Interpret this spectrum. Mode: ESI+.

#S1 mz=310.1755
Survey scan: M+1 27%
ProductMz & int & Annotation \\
136.076 & 100 & C8H10NO+ \\
147.113 & 58 & C6H15N2O2+ \\
130.086 & 49 & C6H12NO2+ \\
129.102 & 44 & C6H13N2O+ \\
84.081 & 42 & C5H10N+ \\
310.176 & 29 & C15H24N3O4+ (precursor) \\
156.077 & 27 & C6H10N3O2+ \\
110.072 & 14 & C5H8N3+ \\
97.102 & 12 & C7H13+ \\
83.086 & 11 & C6H11+ \\
69.071 & 11 & C5H9+ \\
304.873 & 10 &  \\
70.066 & 10 & C4H8N+ \\
95.086 & 10 & C7H11+ \\
203.141 & 9 &  \\
57.071 & 8 & C4H9+ \\
165.054 & 8 & C9H9O3+ \\
182.081 & 8 & C9H12NO3+ \\
109.101 & 8 & C8H13+ \\
135.117 & 7 & C10H15+ \\
265.155 & 7 & C14H21N2O3+ \\
121.101 & 7 & C9H13+ \\
275.273 & 6 &  \\
293.284 & 6 &  \\
86.061 & 6 & C4H8NO+ \\
84.045 & 6 & C4H6NO+ \\
71.086 & 6 & C5H11+ \\
111.117 & 5 & C8H15+ \\
119.049 & 5 & C8H7O+ \\
86.097 & 5 & C5H12N+ \\
81.070 & 5 & C6H9+ \\
114.092 & 4 & C6H12NO+ \\
292.166 & 4 & C15H22N3O3+ \\
293.149 & 4 &  \\
130.050 & 4 & C5H8NO3+ \\
55.055 & 4 &  \\
Call: Ion C15H24N3O4+, likely [M+H]+ of C15H23N3O4; structure open. Class: Carboxylic acids and derivatives. RT = 8.8 min Collision energy 35.
Ranked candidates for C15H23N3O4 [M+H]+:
  38% tyrosyllysine, NCCCCC(NC(=O)C(N)Cc1ccc(O)cc1)C(=O)O
  7% H-Lys-Tyr-OH, NCCCCC(N)C(=O)NC(Cc1ccc(O)cc1)C(=O)O
  55% not listed

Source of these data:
Organism: Bacteroides thetaiotaomicron
MS platform: Thermo Q-Exactive HF
Time: 24 h
Method: HILIC-HRMS
Treatment: 13C-labelled inulin tracer
Strain: ATCC 29148
Material: microbial cells
This injection: sample source: Bacteroides thetaiotaomicron cells
Dataset: Investigation of polyamine biosynthesis and metabolism in gut microbiome by stale isotope resolved metabolomics
Accession: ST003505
